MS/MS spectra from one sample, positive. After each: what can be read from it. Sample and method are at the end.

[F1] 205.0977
70.0660 (0.031) 84.0815 (0.162)(C5H10N+) 86.0972 (0.039) 87.0448 (0.151)(C4H7O2+) 116.0709 (0.024) 118.0656 (0.023) 123.0797 (0.075) 132.0811 (0.030) 144.0813 (0.055)(C10H10N+) 146.0604 (0.383)(C9H8NO+) 149.0237 (0.054) 151.0780 (0.039) 158.1133 (0.061) 159.0925 (0.057)(C10H11N2+) 159.1148 (0.064) 173.1127 (0.058) 187.0880 (0.034) 188.0711 (1.000)(C11H10NO2+) 189.0745 (0.022) 205.0984 (0.033)(C11H13N2O2+ (precursor))
Assignment: Ion formula C11H13N2O2+; adduct and structure open. Confidence 1.00. Elutes at 485 s.

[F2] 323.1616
58.0661 (0.040) 60.0565 (1.000) 70.0660 (0.059)(C4H8N+) 72.0816 (0.022) 84.0815 (0.054)(C5H10N+) 86.0971 (0.030) 101.1079 (0.030) 110.0718 (0.024) 116.0711 (0.027) 127.0869 (0.425)(C6H11N2O+) 136.0760 (0.070)(C8H10NO+) 145.0287 (0.057)(C9H5O2+) 147.1131 (0.021) 156.0771 (0.043) 176.0711 (0.025) 177.0550 (0.793)(C10H9O3+) 219.0770 (0.041)(C11H11N2O3+) 238.1555 (0.082) 264.1347 (0.400)
Assignment: C16H23N2O5+; most likely C16H22N2O5 as [M+H]+. No structure assigned. Confidence 0.92. Elutes at 486 s.

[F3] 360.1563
70.0660 (1.000)(C4H8N+) 72.0816 (0.214)(C4H10N+) 84.0452 (0.116)(C4H6NO+) 84.0815 (0.296)(C5H10N+) 86.0972 (0.205)(C5H12N+) 102.0556 (0.049)(C4H8NO2+) 110.0718 (0.093)(C5H8N3+) 114.0669 (0.053)(C4H8N3O+) 116.0711 (0.240)(C5H10NO2+) 126.0555 (0.057)(C6H8NO2+) 129.1028 (0.115)(C6H13N2O+) 130.0506 (0.049)(C5H8NO3+) 130.0655 (0.060)(C9H8N+) 130.0867 (0.073)(C6H12NO2+) 136.0761 (0.055)(C8H10NO+) 145.0765 (0.253)(C9H9N2+) 154.0654 (0.083)(C11H8N+) 156.0806 (0.109)(C11H10N+) 169.0764 (0.111)(C11H9N2+) 170.0606 (0.069)(C11H8NO+) 171.0921 (0.958)(C11H11N2+) 199.0876 (0.049)(C12H11N2O+) 213.1236 (0.064)(C10H17N2O3+) 215.0822 (0.651)(C12H11N2O2+) 217.0978 (0.147)(C12H13N2O2+) 314.1505 (0.198)(C17H20N3O3+) 314.1836 (0.305) 316.1667 (0.108)(C17H22N3O3+)
Assignment: C18H22N3O5+; most likely C18H21N3O5 as [M+H]+. No structure assigned. Confidence 0.90. Elutes at 486 s.
Ranked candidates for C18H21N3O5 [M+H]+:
CC(C)C(NC(=O)C1Cc2c([nH]c3ccccc23)C(C(=O)O)N1)C(=O)O (in silico) 10%
none of these 90%

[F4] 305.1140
70.0660 (0.385)(C4H8N+) 72.0817 (0.177)(C4H10N+) 84.0452 (0.094)(C4H6NO+) 84.0815 (0.513)(C5H10N+) 86.0971 (0.345)(C5H12N+) 100.0763 (0.097)(C5H10NO+) 110.0718 (0.147) 114.0666 (0.051) 116.0711 (0.318)(C5H10NO2+) 120.0811 (0.059)(C8H10N+) 122.0718 (0.050) 129.1026 (0.085) 130.0866 (0.121)(C6H12NO2+) 156.0773 (0.097) 169.1340 (0.201) 172.0762 (0.156)(C11H10NO+) 175.1200 (0.049) 184.0738 (0.289)(C9H12O4+•) 200.0719 (0.066)(C12H10NO2+) 200.1076 (1.000)(C13H14NO+) 217.1341 (0.795)(C13H17N2O+) 226.0869 (0.159)(C14H12NO2+) 243.1138 (0.063)(C14H15N2O2+) 261.1239 (0.129)(C14H17N2O3+) 269.0927 (0.164)(C15H13N2O3+) 270.0768 (0.340)(C15H12NO4+) 287.1028 (0.074)(C15H15N2O4+) 305.1145 (0.151)(C15H17N2O5+ (precursor))
Assignment: Tentative composition C15H17N2O5+. Confidence 0.59. Elutes at 487 s.

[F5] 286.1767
69.0707 (0.040) 70.0296 (0.050)(C3H4NO+) 70.0660 (0.471)(C4H8N+) 72.0816 (0.208)(C4H10N+) 84.0452 (0.051)(C4H6NO+) 84.0815 (0.392)(C5H10N+) 86.0971 (0.464)(C5H12N+) 88.0399 (0.067)(C3H6NO2+) 110.0719 (0.122)(C5H8N3+) 112.0510 (0.057)(C4H6N3O+) 116.0711 (1.000)(C5H10NO2+) 122.0716 (0.034) 128.0707 (0.039) 128.1074 (0.507)(C7H14NO+) 129.1026 (0.145)(C6H13N2O+) 130.0866 (0.098)(C6H12NO2+) 142.1231 (0.043)(C8H16NO+) 143.1183 (0.295)(C7H15N2O+) 147.1129 (0.040) 152.0571 (0.054) 156.0768 (0.048)(C6H10N3O2+) 171.1129 (0.034) 181.0323 (0.073) 201.1239 (0.197)(C9H17N2O3+) 223.0430 (0.063) 226.1189 (0.034) 244.1295 (0.125)(C10H18N3O4+) 286.1794 (0.083)(C13H24N3O4+ (precursor))
Assignment: C13H24N3O4+; most likely C13H23N3O4 as [M+H]+. No structure assigned. Class: Carboxylic acids and derivatives. Confidence 0.96. Elutes at 488 s.
Ranked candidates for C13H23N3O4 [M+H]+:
Gly-Ile-Pro, CCC(C)C(NC(=O)CN)C(=O)N1CCCC1C(=O)O 33%
CC(C)CC(N)C(=O)NCC(=O)N1CCCC1C(=O)O 4%
Gly-Leu-Pro, CC(C)CC(NC(=O)CN)C(=O)N1CCCC1C(=O)O 4%
none of these 59%

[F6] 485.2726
70.0660 (0.727)(C4H8N+) 72.0816 (0.149)(C4H10N+) 84.0452 (0.069)(C4H6NO+) 84.0815 (0.158)(C5H10N+) 86.0607 (0.088)(C4H8NO+) 86.0972 (0.083)(C5H12N+) 101.0716 (0.066)(C4H9N2O+) 110.0719 (0.077)(C5H8N3+) 114.0667 (0.057)(C4H8N3O+) 116.0711 (0.170)(C5H10NO2+) 127.0871 (0.186)(C6H11N2O+) 129.1027 (0.090)(C6H13N2O+) 130.0867 (0.057)(C6H12NO2+) 155.0819 (0.450)(C7H11N2O2+) 156.0768 (0.065)(C6H10N3O2+) 177.0550 (0.109)(C10H9O3+) 212.1036 (0.268)(C9H14N3O3+) 232.1296 (0.078)(C9H18N3O4+) 269.1255 (0.231)(C11H17N4O4+) 283.1770 (0.149) 311.1724 (0.124)(C14H23N4O4+) 329.1828 (1.000)(C14H25N4O5+) 340.1988 (0.441)(C15H26N5O4+) 350.1833 (0.056)(C16H24N5O4+) 368.1934 (0.255)(C16H26N5O5+) 386.2043 (0.313)(C16H28N5O6+) 467.2632 (0.078)(C21H35N6O6+) 485.2782 (0.125)(C21H37N6O7+ (precursor))
Assignment: C21H37N6O7+; most likely C21H36N6O7 as [M+H]+. No structure assigned. Class: Polypeptides. Confidence 0.96. Elutes at 492 s.

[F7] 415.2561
70.0660 (0.508)(C4H8N+) 72.0816 (0.067)(C4H10N+) 84.0451 (0.031) 84.0815 (0.128)(C5H10N+) 86.0972 (0.067)(C5H12N+) 101.0716 (0.021) 102.0555 (0.020) 110.0718 (0.040)(C5H8N3+) 110.0970 (0.027) 116.0711 (0.094)(C5H10NO2+) 122.0718 (0.039) 129.1027 (0.046)(C6H13N2O+) 130.0867 (0.063)(C6H12NO2+) 132.1022 (0.021) 143.1183 (0.023) 147.1132 (0.076)(C6H15N2O2+) 156.0770 (0.024) 169.1340 (0.021) 173.1289 (0.207)(C8H17N2O2+) 189.1239 (0.037) 199.1082 (0.081)(C9H15N2O3+) 201.0989 (0.023) 201.1238 (0.046)(C9H17N2O3+) 215.1395 (1.000)(C10H19N2O3+) 227.1028 (0.067)(C10H15N2O4+) 245.1138 (0.030)
Assignment: C19H35N4O6+; most likely C19H34N4O6 as [M+H]+. No structure assigned. Class: Polypeptides. Confidence 0.96. Elutes at 493 s.
Ranked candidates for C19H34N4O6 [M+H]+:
CCC(C)C(NC(=O)C(N)CO)C(=O)N1CCCC1C(=O)NC(C(=O)O)C(C)C (in silico) 8%
CC(C)CC(NC(=O)C(N)CO)C(=O)N1CCCC1C(=O)NC(C(=O)O)C(C)C (in silico) 4%
none of these 88%

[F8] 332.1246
70.0660 (0.148)(C4H8N+) 72.0816 (0.068)(C4H10N+) 84.0452 (0.029) 84.0815 (0.156)(C5H10N+) 86.0972 (0.072)(C5H12N+) 110.0718 (0.182)(C5H8N3+) 116.0711 (0.098)(C5H10NO2+) 120.0812 (0.024) 122.0717 (0.023) 123.0799 (0.021) 129.1027 (0.034) 130.0868 (0.043)(C6H12NO2+) 139.0504 (0.021) 145.0288 (0.089)(C9H5O2+) 156.0771 (0.432)(C6H10N3O2+) 177.0550 (1.000)(C10H9O3+) 315.0992 (0.021)
Assignment: C16H18N3O5+; most likely C16H17N3O5 as [M+H]+. No structure assigned. Class: Carboxylic acids and derivatives. Confidence 0.91. Elutes at 495 s.
Ranked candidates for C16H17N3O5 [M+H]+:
COc1cc(C=CC(=O)NC(Cc2cnc[nH]2)C(=O)O)ccc1O (in silico) 18%
none of these 82%

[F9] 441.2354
70.0660 (1.000)(C4H8N+) 72.0816 (0.262)(C4H10N+) 84.0451 (0.109)(C4H6NO+) 84.0815 (0.388)(C5H10N+) 86.0608 (0.120)(C4H8NO+) 86.0972 (0.413)(C5H12N+) 110.0718 (0.208)(C5H8N3+) 116.0711 (0.583)(C5H10NO2+) 126.0554 (0.115)(C6H8NO2+) 129.1026 (0.176)(C6H13N2O+) 130.0868 (0.139)(C6H12NO2+) 132.0659 (0.170)(C5H10NO3+) 138.0917 (0.243)(C8H12NO+) 147.1131 (0.123)(C6H15N2O2+) 156.0772 (0.125)(C6H10N3O2+) 166.0867 (0.140)(C9H12NO2+) 183.1497 (0.209)(C10H19N2O+) 185.0925 (0.117)(C8H13N2O3+) 211.1447 (0.206)(C11H19N2O2+) 213.0876 (0.935)(C9H13N2O4+) 213.1219 (0.182) 231.0982 (0.219)(C9H15N2O5+) 250.1557 (0.420)(C13H20N3O2+) 294.1825 (0.199)(C15H24N3O3+) 309.0945 (0.114) 326.1723 (0.181)(C15H24N3O5+) 328.1513 (0.469)(C14H22N3O6+) 441.2358 (0.633)(C20H33N4O7+ (precursor))
Assignment: C20H33N4O7+; most likely C20H32N4O7 as [M+H]+. No structure assigned. Confidence 0.99. Elutes at 497 s.

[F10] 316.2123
62.0610 (0.042)(C2H8NO+) 70.0660 (0.063)(C4H8N+) 72.0817 (0.039) 81.0707 (0.024) 84.0452 (0.021) 84.0816 (0.100)(C5H10N+) 85.0292 (0.025) 86.0972 (0.063)(C5H12N+) 102.0920 (1.000)(C5H12NO+) 110.0719 (0.022) 115.0396 (0.025) 116.0712 (0.068)(C5H10NO2+) 123.1173 (0.206)(C9H15+) 128.1075 (0.032) 129.1028 (0.029) 137.0601 (0.028) 173.1290 (0.023) 184.1703 (0.025) 316.2124 (0.477)(C16H30NO5+ (precursor))
Assignment: C16H30NO5+; most likely C16H29NO5 as [M+H]+. No structure assigned. Class: Fatty Acyls. Confidence 0.96. Elutes at 498 s.
Ranked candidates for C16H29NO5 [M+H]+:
COC(=O)CCC(=O)OCCN1C(C)(C)CC(O)CC1(C)C 10%
CC1(C)CC(OC(=O)CCCC(=O)O)CC(C)(C)N1CCO (in silico) 4%
COC(=O)CCC(=O)OC1CC(C)(C)N(CCO)C(C)(C)C1 (in silico) 4%
none of these 82%

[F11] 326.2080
70.0659 (0.984)(C4H8N+) 72.0816 (0.093)(C4H10N+) 84.0452 (0.034) 84.0815 (0.198)(C5H10N+) 86.0972 (0.132)(C5H12N+) 88.0401 (0.020) 98.9848 (0.047) 100.0763 (0.043)(C5H10NO+) 101.0603 (0.059)(C5H9O2+) 110.0719 (0.073)(C5H8N3+) 114.0668 (0.025) 116.0711 (0.395)(C5H10NO2+) 118.0867 (0.087)(C5H12NO2+) 120.0812 (0.043)(C8H10N+) 128.0709 (0.021) 129.1026 (0.038) 130.0867 (0.045)(C6H12NO2+) 136.0761 (0.024) 156.0773 (0.031) 163.0394 (0.062)(C9H7O3+) 183.1496 (1.000)(C10H19N2O+) 187.1082 (0.030) 191.0347 (0.021) 211.1447 (0.204)(C11H19N2O2+) 229.1551 (0.066)(C11H21N2O3+) 326.2044 (0.022)
Assignment: C16H28N3O4+; most likely C16H27N3O4 as [M+H]+. No structure assigned. Confidence 0.98. Elutes at 499 s.
Ranked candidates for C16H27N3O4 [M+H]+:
Pro-Ile-Pro, CCC(C)C(NC(=O)C1CCCN1)C(=O)N1CCCC1C(=O)O 13%
Ile-Pro-Pro, CCC(C)C(N)C(=O)N1CCCC1C(=O)N1CCCC1C(=O)O 8%
none of these 79%

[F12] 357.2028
70.0660 (0.241)(C4H8N+) 72.0816 (0.375)(C4H10N+) 74.0245 (0.031) 84.0451 (0.051)(C4H6NO+) 84.0815 (0.226)(C5H10N+) 86.0971 (0.238)(C5H12N+) 88.0401 (0.027) 110.0718 (0.119) 114.0667 (0.113) 114.0918 (1.000)(C6H12NO+) 116.0711 (0.185)(C5H10NO2+) 122.0717 (0.066) 123.0798 (0.034) 128.0712 (0.030) 129.1028 (0.058)(C6H13N2O+) 130.0868 (0.065)(C6H12NO2+) 138.0556 (0.030) 147.1132 (0.027) 152.0710 (0.083)(C8H10NO2+) 156.0771 (0.083) 163.0755 (0.027) 170.1179 (0.051)(C9H16NO2+) 198.1132 (0.074)(C10H16NO3+) 216.1237 (0.093)(C10H18NO4+) 240.1232 (0.041)(C12H18NO4+) 258.1385 (0.030) 310.2194 (0.032) 339.1960 (0.030)
Assignment: Ion formula C17H29N2O6+; adduct and structure open. Another ion of the same compound would help confirm this. Confidence 0.94. Elutes at 499 s.

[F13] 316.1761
60.0817 (0.026) 62.0610 (0.044)(C2H8NO+) 70.0660 (0.051)(C4H8N+) 72.0816 (0.030) 81.0706 (0.031) 84.0815 (0.075)(C5H10N+) 85.0291 (0.125)(C4H5O2+) 86.0972 (0.038) 102.0919 (1.000)(C5H12NO+) 115.0395 (0.025) 116.0711 (0.047)(C5H10NO2+) 123.1173 (0.201)(C9H15+) 127.0758 (0.049)(C7H11O2+) 128.1074 (0.031) 129.1027 (0.021) 137.0600 (0.104)(C8H9O2+) 155.0707 (0.043)(C8H11O3+) 184.1702 (0.027) 211.0970 (0.044)(C11H15O4+) 239.0919 (0.026) 257.1026 (0.049)(C12H17O6+) 316.1767 (0.126)(C15H26NO6+ (precursor))
Assignment: Ion formula C15H26NO6+; adduct and structure open. Confidence 0.99. Elutes at 500 s.

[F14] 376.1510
70.0296 (0.036) 70.0660 (0.347)(C4H8N+) 72.0816 (0.139)(C4H10N+) 74.0609 (0.041)(C3H8NO+) 84.0452 (0.083)(C4H6NO+) 84.0815 (0.263)(C5H10N+) 86.0972 (0.152)(C5H12N+) 102.0556 (0.040)(C4H8NO2+) 110.0719 (0.152)(C5H8N3+) 116.0712 (0.194)(C5H10NO2+) 120.0811 (0.056)(C8H10N+) 122.0718 (0.059)(C6H8N3+) 128.0712 (0.038) 129.1027 (0.072)(C6H13N2O+) 130.0504 (0.035) 130.0868 (0.094)(C6H12NO2+) 136.0761 (0.041)(C8H10NO+) 151.0392 (0.075)(C8H7O3+) 156.0771 (0.101)(C6H10N3O2+) 179.0708 (0.174)(C10H11O3+) 273.1245 (0.160)(C15H17N2O3+) 288.1351 (1.000)(C15H18N3O3+) 314.1508 (0.048)(C17H20N3O3+) 330.1458 (0.587)(C17H20N3O4+) 332.1539 (0.074) 334.1407 (0.476)(C16H20N3O5+) 358.1397 (0.124)(C18H20N3O5+) 376.1508 (0.898)(C18H22N3O6+ (precursor))
Assignment: C18H22N3O6+; most likely C18H21N3O6 as [M+H]+. No structure assigned. Class: Carboxylic acids and derivatives. Confidence 0.85. Elutes at 503 s.

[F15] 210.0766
70.0660 (0.079)(C4H8N+) 72.0816 (0.044) 74.0245 (0.016) 84.0815 (0.109) 86.0971 (0.036) 105.0340 (0.103)(C7H5O+) 110.0718 (0.018) 112.0875 (0.015) 116.0712 (0.018) 120.0812 (0.031)(C8H10N+) 130.0870 (0.017) 136.0759 (0.015) 156.1152 (0.024) 164.0705 (0.017) 175.1194 (0.023) 182.0816 (0.711)(C9H12NO3+) 183.0854 (0.019) 187.1197 (0.015) 210.0765 (1.000)(C10H12NO4+ (precursor))
Assignment: C10H12NO4+; most likely C10H11NO4 as [M+H]+. No structure assigned. Confidence 0.74. Elutes at 503 s.

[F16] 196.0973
70.0660 (0.019) 84.0815 (0.152)(C5H10N+) 86.0608 (0.063)(C4H8NO+) 86.0972 (0.012) 108.0451 (0.033)(C6H6NO+) 111.1047 (0.033) 120.1100 (0.013) 121.1016 (0.029)(C9H13+) 130.0868 (0.021) 134.1072 (0.013) 141.1151 (0.031) 150.0914 (0.013) 155.1126 (0.019) 159.1152 (0.078) 168.1023 (0.554)(C9H14NO2+) 169.1059 (0.014) 173.1127 (0.025) 196.0973 (1.000)(C10H14NO3+ (precursor))
Assignment: C10H14NO3+; most likely C10H13NO3 as [M+H]+. No structure assigned. Confidence 0.82. Elutes at 504 s.

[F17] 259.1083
70.0660 (0.045)(C4H8N+) 72.0816 (0.032) 84.0815 (0.152)(C5H10N+) 86.0971 (0.052) 110.0718 (0.020) 120.0812 (0.142)(C8H10N+) 130.0868 (0.030) 154.0776 (0.021) 166.0865 (0.021) 197.1077 (1.000)(C13H13N2+) 198.1113 (0.037) 199.0870 (0.062)(C12H11N2O+) 223.0717 (0.021) 241.0982 (0.028) 259.1083 (0.343)(C14H15N2O3+ (precursor))
Assignment: Tentative composition C14H15N2O3+. Confidence 0.83. Elutes at 505 s.

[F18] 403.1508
70.0660 (0.251)(C4H8N+) 72.0816 (0.085)(C4H10N+) 84.0451 (0.045)(C4H6NO+) 84.0815 (0.190)(C5H10N+) 86.0972 (0.122)(C5H12N+) 110.0719 (0.089) 116.0711 (0.140)(C5H10NO2+) 122.0717 (0.036) 129.1027 (0.063)(C6H13N2O+) 130.0867 (0.090)(C6H12NO2+) 147.1132 (0.088)(C6H15N2O2+) 156.0771 (0.063) 174.1242 (0.074) 211.1334 (0.045)(C12H19O3+) 237.0911 (0.036) 252.1020 (0.047)(C16H14NO2+) 254.1183 (0.203)(C16H16NO2+) 269.1292 (0.632)(C16H17N2O2+) 283.0969 (0.054)(C17H15O4+) 296.1287 (0.037) 298.1081 (0.187)(C17H16NO4+) 300.1240 (0.050)(C17H18NO4+) 311.1399 (0.290)(C18H19N2O3+) 315.1347 (0.586)(C17H19N2O4+) 340.1188 (0.083)(C19H18NO5+) 357.1453 (1.000)(C19H21N2O5+) 361.1401 (0.054)(C18H21N2O6+) 403.1526 (0.039)(C20H23N2O7+ (precursor))
Assignment: C20H23N2O7+; most likely C20H22N2O7 as [M+H]+. No structure assigned. Class: Carboxylic acids and derivatives. Confidence 0.94. Elutes at 506 s.

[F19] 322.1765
60.0566 (0.307) 70.0660 (0.345)(C4H8N+) 72.0816 (0.121)(C4H10N+) 84.0451 (0.076)(C4H6NO+) 84.0815 (0.321)(C5H10N+) 86.0971 (0.170)(C5H12N+) 102.0555 (0.038) 110.0719 (0.144)(C5H8N3+) 116.0711 (0.178)(C5H10NO2+) 122.0717 (0.040)(C6H8N3+) 127.0870 (0.120)(C6H11N2O+) 129.1026 (0.060)(C6H13N2O+) 130.0868 (0.077)(C6H12NO2+) 136.0761 (0.173)(C8H10NO+) 138.0917 (0.230)(C8H12NO+) 152.0708 (0.066)(C8H10NO2+) 156.0771 (0.134)(C6H10N3O2+) 168.0660 (0.262)(C8H10NO3+) 174.1031 (0.079)(C10H12N3+) 175.1198 (0.043) 177.0551 (0.117)(C10H9O3+) 181.0976 (1.000)(C9H13N2O2+) 185.0926 (0.324)(C8H13N2O3+) 216.1137 (0.177)(C12H14N3O+) 234.1246 (0.172)(C12H16N3O2+) 264.1350 (0.134)(C13H18N3O3+) 305.1615 (0.037) 322.1750 (0.041)(C16H24N3O4+ (precursor))
Assignment: Tentative composition C16H24N3O4+. Confidence 0.59. Elutes at 507 s.

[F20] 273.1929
69.0708 (0.020) 70.0659 (0.088)(C4H8N+) 72.0816 (0.055)(C4H10N+) 84.0451 (0.027) 84.0815 (0.176)(C5H10N+) 86.0971 (0.142)(C5H12N+) 88.0400 (0.022) 100.0763 (0.078)(C5H10NO+) 110.0718 (0.044)(C5H8N3+) 116.0711 (0.047)(C5H10NO2+) 120.0812 (0.044)(C8H10N+) 123.0798 (0.019) 129.1026 (0.084)(C6H13N2O+) 130.0867 (0.032)(C6H12NO2+) 132.1022 (0.023) 142.0977 (0.082)(C6H12N3O+) 156.0771 (0.021) 160.1083 (0.690)(C6H14N3O2+) 167.1546 (0.019) 168.1387 (0.068)(C10H18NO+) 186.1240 (0.025) 201.1239 (0.042)(C9H17N2O3+) 210.1606 (0.035)(C11H20N3O+) 211.1448 (0.024) 213.1602 (0.105)(C11H21N2O2+) 214.1442 (0.479)(C11H20NO3+) 256.1669 (0.076)(C12H22N3O3+) 273.1926 (1.000)(C12H25N4O3+ (precursor))
Assignment: C12H25N4O3+; most likely C12H24N4O3 as [M+H]+. No structure assigned. Class: Carboxylic acids and derivatives. Confidence 0.93. Elutes at 508 s.
Ranked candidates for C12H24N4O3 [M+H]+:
CCC(C)C(NC(=O)CCCCNC(=N)N)C(=O)O (in silico) 18%
CC(C)CC(NC(=O)CCCCNC(=N)N)C(=O)O (in silico) 4%
none of these 78%

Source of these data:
Sample origin: Mus musculus
Acquired on: Q-Exactive
Study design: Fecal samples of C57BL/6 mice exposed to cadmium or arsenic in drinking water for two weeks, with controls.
Method: nanoLC Q-Exactive positive DDA
Strain: C57BL/6
Time: 2 weeks exposure
Medium: drinking water
Material: feces
Title: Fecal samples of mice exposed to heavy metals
